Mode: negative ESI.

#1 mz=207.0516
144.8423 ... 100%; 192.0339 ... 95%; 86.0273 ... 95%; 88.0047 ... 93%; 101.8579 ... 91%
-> Not annotated. Elutes at 15.8 min. CE 53.

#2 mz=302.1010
78.9594 ... 100% "O3P-"; 242.0808 ... 32% "C7H17NO6P- (loss of C2H4O2)"; 168.0446 ... 17% "C4H11NO4P-"; 215.8065 ... 7%; 111.9186 ... 5%; 215.8304 ... 5%
-> Ion formula C9H21NO8P-; adduct and structure open. Confidence 1.00. Elutes at 13.8 min. CE 53.

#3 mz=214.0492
78.9594 ... 100% "O3P-"; 140.0131 ... 15% "C2H7NO4P- (loss of C3H6O2)"; 214.0494 ... 13% "C5H13NO6P- precursor"
-> Ion formula C5H13NO6P-; adduct and structure open. Class: Glycerophospholipids. Confidence 1.00. Elutes at 13.0 min. CE 53.

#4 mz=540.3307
255.2333 ... 100% "C16H31O2-"; 540.3309 ... 63% "C25H51NO9P- precursor"; 480.3099 ... 50% "C23H47NO7P- (loss of C2H4O2)"; 78.9595 ... 32% "O3P-"
-> Fragments are those of a lysophosphatidylcholine. Mass fits LPC 16:0, C24H50NO7P, as [M+HCOO]-. Elutes at 9.0 min. CE 53.

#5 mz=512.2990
227.2025 ... 100% "C14H27O2-"; 78.9594 ... 73% "O3P-"; 512.3003 ... 63% "C23H47NO9P- precursor"; 452.2793 ... 50% "C21H43NO7P- (loss of C2H4O2)"; 91.9742 ... 8%; 168.0444 ... 6% "C4H11NO4P-";
224.0692 ... 6% "C7H15NO5P-"
-> Lipid: LPC 14:0 (C22H46NO7P, [M+HCOO]-). Elutes at 9.3 min. CE 53.

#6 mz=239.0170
74.0072 ... 100% "C2H4NS-"; 64.9525 ... 88% "HS2-"; 120.0137 ... 84% "C3H6NO2S-"; 71.9914 ... 26% "C2H2NS-"; 81.9984 ... 23%
-> Cystine, NC(CSSCC(N)C(=O)O)C(=O)O; C6H12N2O4S2, [M-H]-. No standard was run. Confidence 0.93. Elutes at 15.3 min. CE 53.
Possible structures for C6H12N2O4S2 [M-H]- (probability): Cystine, NC(CSSCC(N)C(=O)O)C(=O)O 0.93; not listed 0.07

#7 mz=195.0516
75.0091 ... 100% "C2H3O3-"; 195.0524 ... 72% "C6H11O7- precursor"; 59.0137 ... 44% "C2H3O2-"; 79.9577 ... 13%; 72.9932 ... 12% "C2HO3-"; 71.0140 ... 11% "C3H3O2-";
177.0413 ... 10% "C6H9O6- (loss of H2O)"; 85.0301 ... 8% "C4H5O2-"; 70.0137 ... 7%
-> Ion formula C6H11O7-; adduct and structure open. Confidence 0.92. Elutes at 12.1 min. CE 53.

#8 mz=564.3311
279.2331 ... 100% "C18H31O2-"; 564.3315 ... 98% "C27H51NO9P- precursor"; 504.3100 ... 79% "C25H47NO7P- (loss of C2H4O2)"; 78.9595 ... 52% "O3P-"; 152.9977 ... 4%
-> Level 3: LPC 18:2 | C26H50NO7P | [M+HCOO]-. Elutes at 9.0 min. CE 53.

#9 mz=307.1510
187.1097 ... 100% "C8H15N2O3-"; 307.1512 ... 25% "C12H23N2O7- precursor"; 145.0994 ... 19% "C6H13N2O2-"; 157.0998 ... 8%
-> C12H23N2O7-; most likely C12H24N2O7 as [M-H]-. No structure assigned. Confidence 0.96. Elutes at 18.1 min. CE 53.
Possible structures for C12H24N2O7 [M-H]- (probability): NC(CCCCNC1OC(CO)C(O)C(O)C1O)C(=O)O 0.16; fructosyl-lysine, NC(CCCCNCC(=O)C(O)C(O)C(O)CO)C(=O)O 0.12; NC(CCCCNC(C=O)C(O)C(O)C(O)CO)C(=O)O 0.07; not listed 0.65

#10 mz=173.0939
173.0938 ... 100% "C7H13N2O3- precursor"; 131.0839 ... 94% "C5H11N2O2- (loss of C2H2O)"; 58.0297 ... 38% "C2H4NO-"; 91.9727 ... 27%; 67.0043 ... 8%
-> Ion formula C7H13N2O3-; adduct and structure open. Confidence 0.90. Elutes at 11.5 min. CE 53.

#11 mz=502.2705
227.2025 ... 100% "C14H27O2-"; 78.9594 ... 84%; 452.2787 ... 50%; 502.2714 ... 37% "C22H46ClNO7P- precursor"; 224.0702 ... 5%; 168.0441 ... 5%
-> [M+Cl]- of LPC 14:0, C22H46NO7P. Confidence 0.93. Elutes at 9.3 min. CE 53.

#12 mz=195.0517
195.0522 ... 100% "C6H11O7- precursor"; 75.0089 ... 68% "C2H3O3-"; 59.0138 ... 24% "C2H3O2-"; 177.0420 ... 20% "C6H9O6- (loss of H2O)"; 129.0202 ... 13% "C5H5O4- (loss of CH6O3)"; 53.9069 ... 9%
-> Ion formula C6H11O7-; adduct and structure open. Class: Organooxygen compounds. Confidence 0.99. Elutes at 14.4 min. CE 53.

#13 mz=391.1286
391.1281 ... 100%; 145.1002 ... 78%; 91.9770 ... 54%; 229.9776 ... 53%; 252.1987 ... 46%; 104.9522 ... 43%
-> No confident match or formula. Elutes at 16.8 min. CE 53.

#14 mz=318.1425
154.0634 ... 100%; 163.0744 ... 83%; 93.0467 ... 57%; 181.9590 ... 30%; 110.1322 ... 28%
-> No annotation. Elutes at 16.1 min. CE 53.

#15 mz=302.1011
78.9594 ... 100% "O3P-"; 242.0802 ... 35% "C7H17NO6P- (loss of C2H4O2)"; 168.0440 ... 18% "C4H11NO4P-"
-> Ion formula C9H21NO8P-; adduct and structure open. Confidence 1.00. Elutes at 14.2 min. CE 53.

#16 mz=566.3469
281.2487 ... 100% "C18H33O2-"; 566.3467 ... 78% "C27H53NO9P- precursor"; 506.3252 ... 58% "C25H49NO7P- (loss of C2H4O2)"; 78.9594 ... 40% "O3P-"
-> LPC 18:1, C26H52NO7P, [M+HCOO]-; lysophosphatidylcholine by its class-specific fragments. Double-bond position and branching are not determined. Elutes at 9.0 min. CE 53.

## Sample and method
Sample origin: Rattus norvegicus
Acquired on: Thermo Q Exactive Orbitrap
Sample metadata: health: control (group housed); time: 3 weeks treatment; treatment: vehicle (saline); material: serum; chromatography: HILIC; SeQuant ZIC-HILIC (150 x 2.1mm,5um); group: Control
Study: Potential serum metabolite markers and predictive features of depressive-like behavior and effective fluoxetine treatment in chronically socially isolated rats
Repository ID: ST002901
